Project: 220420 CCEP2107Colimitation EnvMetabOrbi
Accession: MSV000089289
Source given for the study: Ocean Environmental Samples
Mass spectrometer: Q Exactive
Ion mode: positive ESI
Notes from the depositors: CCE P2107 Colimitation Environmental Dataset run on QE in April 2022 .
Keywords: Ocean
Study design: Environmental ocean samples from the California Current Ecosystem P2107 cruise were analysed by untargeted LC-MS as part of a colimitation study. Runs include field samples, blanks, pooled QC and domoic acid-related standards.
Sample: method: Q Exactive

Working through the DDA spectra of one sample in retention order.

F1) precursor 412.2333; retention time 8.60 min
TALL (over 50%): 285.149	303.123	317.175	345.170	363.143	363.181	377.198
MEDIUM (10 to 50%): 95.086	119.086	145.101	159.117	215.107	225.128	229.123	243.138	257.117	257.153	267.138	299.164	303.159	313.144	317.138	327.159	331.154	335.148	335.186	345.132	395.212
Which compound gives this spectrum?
Likely formula C21H30O7 ([M+NH4]+, ion C21H34NO7+). (p = 0.99).
Peak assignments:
  95.086 C7H11+
  119.086 C9H11+
  145.101 C11H13+
  159.117 C12H15+
  215.107 C14H15O2+ loss of C7H19NO5
  225.128 C16H17O+ loss of C5H17NO6
  267.138 C18H19O2+ loss of C3H15NO5
  285.149 C18H21O3+ loss of C3H13NO4
  299.164 C19H23O3+ loss of C2H11NO4
  303.159 C18H23O4+ loss of C3H11NO3
  313.144 C19H21O4+ loss of C2H13NO3
  317.138 C18H21O5+ loss of C3H13NO2
  317.175 C19H25O4+ loss of C2H9NO3
  327.159 C20H23O4+ loss of CH11NO3
  331.154 C19H23O5+ loss of C2H11NO2
  335.148 C18H23O6+ loss of C3H11NO
  335.186 C19H27O5+ loss of C2H7NO2
  345.170 C20H25O5+ loss of CH9NO2
  363.181 C20H27O6+ loss of CH7NO

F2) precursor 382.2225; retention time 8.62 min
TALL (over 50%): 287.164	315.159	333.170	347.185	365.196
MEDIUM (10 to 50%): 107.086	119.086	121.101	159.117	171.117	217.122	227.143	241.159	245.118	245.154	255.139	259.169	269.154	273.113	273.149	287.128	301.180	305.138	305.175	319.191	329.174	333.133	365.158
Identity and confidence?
Likely formula C20H28O6 ([M+NH4]+, ion C20H32NO6+). (p = 0.98).
Peak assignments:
  107.086 C8H11+
  119.086 C9H11+
  121.101 C9H13+
  159.117 C12H15+
  171.117 C13H15+
  217.122 C14H17O2+ loss of C6H15NO4
  241.159 C17H21O+ loss of C3H11NO5
  245.154 C16H21O2+ loss of C4H11NO4
  255.139 C17H19O2+ loss of C3H13NO4
  259.169 C17H23O2+ loss of C3H9NO4
  269.154 C18H21O2+ loss of C2H11NO4
  273.149 C17H21O3+ loss of C3H11NO3
  287.128 C17H19O4+ loss of C3H13NO2
  287.164 C18H23O3+ loss of C2H9NO3
  301.180 C19H25O3+ loss of CH7NO3
  305.138 C17H21O5+ loss of C3H11NO
  305.175 C18H25O4+ loss of C2H7NO2
  315.159 C19H23O4+ loss of CH9NO2
  319.191 C19H27O4+ loss of CH5NO2
  329.174 C20H25O4+ loss of 2 H2O + NH3
  333.170 C19H25O5+ loss of CH7NO
  347.185 C20H27O5+ loss of H2O + NH3
  365.196 C20H29O6+ loss of NH3

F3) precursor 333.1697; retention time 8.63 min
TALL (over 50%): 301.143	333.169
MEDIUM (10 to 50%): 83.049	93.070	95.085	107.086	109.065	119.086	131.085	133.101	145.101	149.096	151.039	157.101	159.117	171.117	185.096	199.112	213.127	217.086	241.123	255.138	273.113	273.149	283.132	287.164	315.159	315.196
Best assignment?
Ion formula C19H25O5+; adduct and structure open. (p = 1.00).
Peak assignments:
  83.049 C5H7O+
  93.070 C7H9+
  95.085 C7H11+
  107.086 C8H11+
  109.065 C7H9O+
  119.086 C9H11+
  131.085 C10H11+
  133.101 C10H13+
  145.101 C11H13+ loss of C8H12O5
  149.096 C10H13O+ loss of C9H12O4
  151.039 C8H7O3+ loss of C11H18O2
  157.101 C12H13+ loss of C7H12O5
  159.117 C12H15+ loss of C7H10O5
  171.117 C13H15+ loss of C6H10O5
  185.096 C13H13O+ loss of C6H12O4
  199.112 C14H15O+ loss of C5H10O4
  213.127 C15H17O+ loss of C4H8O4
  217.086 C13H13O3+ loss of C6H12O2
  241.123 C16H17O2+ loss of C3H8O3
  255.138 C17H19O2+ loss of C2H6O3
  273.113 C16H17O4+ loss of C3H8O
  273.149 C17H21O3+ loss of C2H4O2
  283.132 C18H19O3+ loss of CH6O2
  287.164 C18H23O3+ loss of CH2O2
  301.143 C18H21O4+ loss of CH4O
  315.159 C19H23O4+ loss of H2O
  333.169 C19H25O5+ precursor

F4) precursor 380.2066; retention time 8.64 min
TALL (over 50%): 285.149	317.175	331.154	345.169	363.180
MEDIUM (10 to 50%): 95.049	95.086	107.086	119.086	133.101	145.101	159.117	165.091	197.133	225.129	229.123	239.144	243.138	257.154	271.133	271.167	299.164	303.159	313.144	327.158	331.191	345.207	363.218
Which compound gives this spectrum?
Likely formula C20H26O6 ([M+NH4]+, ion C20H30NO6+). (p = 0.94).
Peak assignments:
  95.049 C6H7O+
  95.086 C7H11+
  107.086 C8H11+
  119.086 C9H11+
  133.101 C10H13+
  145.101 C11H13+
  159.117 C12H15+
  165.091 C10H13O2+
  197.133 C15H17+ loss of C5H13NO6
  229.123 C15H17O2+ loss of C5H13NO4
  239.144 C17H19O+ loss of C3H11NO5
  243.138 C16H19O2+ loss of C4H11NO4
  257.154 C17H21O2+ loss of C3H9NO4
  271.133 C17H19O3+ loss of C3H11NO3
  285.149 C18H21O3+ loss of C2H9NO3
  299.164 C19H23O3+ loss of CH7NO3
  303.159 C18H23O4+ loss of C2H7NO2
  313.144 C19H21O4+ loss of CH9NO2
  317.175 C19H25O4+ loss of CH5NO2
  331.154 C19H23O5+ loss of CH7NO
  363.180 C20H27O6+ loss of NH3

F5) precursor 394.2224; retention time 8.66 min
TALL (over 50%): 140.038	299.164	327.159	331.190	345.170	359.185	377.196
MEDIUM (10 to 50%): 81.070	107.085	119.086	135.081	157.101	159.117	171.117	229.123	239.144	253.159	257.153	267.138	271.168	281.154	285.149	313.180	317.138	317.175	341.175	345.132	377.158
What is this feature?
Likely formula C21H28O6 ([M+NH4]+, ion C21H32NO6+). (p = 0.96).
Peak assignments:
  81.070 C6H9+
  107.085 C8H11+
  119.086 C9H11+
  135.081 C9H11O+
  157.101 C12H13+
  159.117 C12H15+
  171.117 C13H15+
  229.123 C15H17O2+ loss of C6H15NO4
  253.159 C18H21O+ loss of C3H11NO5
  257.153 C17H21O2+ loss of C4H11NO4
  267.138 C18H19O2+ loss of C3H13NO4
  281.154 C19H21O2+ loss of C2H11NO4
  285.149 C18H21O3+ loss of C3H11NO3
  299.164 C19H23O3+ loss of C2H9NO3
  313.180 C20H25O3+ loss of CH7NO3
  317.138 C18H21O5+ loss of C3H11NO
  317.175 C19H25O4+ loss of C2H7NO2
  327.159 C20H23O4+ loss of CH9NO2
  331.190 C20H27O4+ loss of CH5NO2
  341.175 C21H25O4+ loss of 2 H2O + NH3
  345.170 C20H25O5+ loss of CH7NO
  359.185 C21H27O5+ loss of H2O + NH3
  377.196 C21H29O6+ loss of NH3

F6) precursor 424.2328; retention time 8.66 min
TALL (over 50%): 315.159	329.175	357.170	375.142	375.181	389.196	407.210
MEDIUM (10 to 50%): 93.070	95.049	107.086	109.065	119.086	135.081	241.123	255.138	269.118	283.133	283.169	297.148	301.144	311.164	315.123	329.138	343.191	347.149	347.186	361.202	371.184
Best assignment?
Likely formula C22H30O7 ([M+NH4]+, ion C22H34NO7+). (p = 0.94).
Peak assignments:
  93.070 C7H9+
  95.049 C6H7O+
  107.086 C8H11+
  109.065 C7H9O+
  119.086 C9H11+
  135.081 C9H11O+
  283.169 C19H23O2+ loss of C3H11NO5
  297.148 C19H21O3+ loss of C3H13NO4
  311.164 C20H23O3+ loss of C2H11NO4
  315.159 C19H23O4+ loss of C3H11NO3
  329.138 C19H21O5+ loss of C3H13NO2
  329.175 C20H25O4+ loss of C2H9NO3
  343.191 C21H27O4+ loss of CH7NO3
  347.149 C19H23O6+ loss of C3H11NO
  347.186 C20H27O5+ loss of C2H7NO2
  357.170 C21H25O5+ loss of CH9NO2
  361.202 C21H29O5+ loss of CH5NO2
  375.181 C21H27O6+ loss of CH7NO
  389.196 C22H29O6+ loss of H2O + NH3

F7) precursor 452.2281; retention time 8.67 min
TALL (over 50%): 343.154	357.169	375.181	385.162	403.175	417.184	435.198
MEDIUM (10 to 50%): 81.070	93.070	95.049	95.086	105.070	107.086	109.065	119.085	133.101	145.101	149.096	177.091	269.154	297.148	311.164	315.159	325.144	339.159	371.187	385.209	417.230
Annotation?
Ion formula C23H34NO8+; adduct and structure open. (p = 1.00).
Peak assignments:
  81.070 C6H9+
  93.070 C7H9+
  95.049 C6H7O+
  95.086 C7H11+
  105.070 C8H9+
  107.086 C8H11+
  109.065 C7H9O+
  119.085 C9H11+
  133.101 C10H13+
  145.101 C11H13+
  149.096 C10H13O+
  177.091 C11H13O2+
  269.154 C18H21O2+ loss of C5H13NO6
  311.164 C20H23O3+ loss of C3H11NO5
  315.159 C19H23O4+ loss of C4H11NO4
  325.144 C20H21O4+ loss of C3H13NO4
  339.159 C21H23O4+ loss of C2H11NO4
  343.154 C20H23O5+ loss of C3H11NO3
  357.169 C21H25O5+ loss of C2H9NO3
  375.181 C21H27O6+ loss of C2H7NO2
  385.209 C19H31NO7+•
  403.175 C22H27O7+ loss of CH7NO

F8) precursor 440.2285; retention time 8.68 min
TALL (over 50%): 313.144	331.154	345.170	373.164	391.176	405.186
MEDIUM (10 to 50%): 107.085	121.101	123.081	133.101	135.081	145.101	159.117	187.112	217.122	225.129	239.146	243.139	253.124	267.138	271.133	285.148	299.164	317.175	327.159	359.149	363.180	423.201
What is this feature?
Likely formula C22H30O8 ([M+NH4]+, ion C22H34NO8+). (p = 0.96).
Peak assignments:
  107.085 C8H11+
  121.101 C9H13+
  123.081 C8H11O+
  133.101 C10H13+
  135.081 C9H11O+
  145.101 C11H13+
  159.117 C12H15+
  187.112 C13H15O+
  217.122 C14H17O2+
  243.139 C16H19O2+ loss of C6H15NO6
  299.164 C19H23O3+ loss of C3H11NO5
  313.144 C19H21O4+ loss of C3H13NO4
  317.175 C19H25O4+ loss of C3H9NO4
  327.159 C20H23O4+ loss of C2H11NO4
  331.154 C19H23O5+ loss of C3H11NO3
  345.170 C20H25O5+ loss of C2H9NO3
  359.149 C20H23O6+ loss of C2H11NO2
  363.180 C20H27O6+ loss of C2H7NO2
  373.164 C21H25O6+ loss of CH9NO2
  391.176 C21H27O7+ loss of CH7NO
  423.201 C22H31O8+ loss of NH3
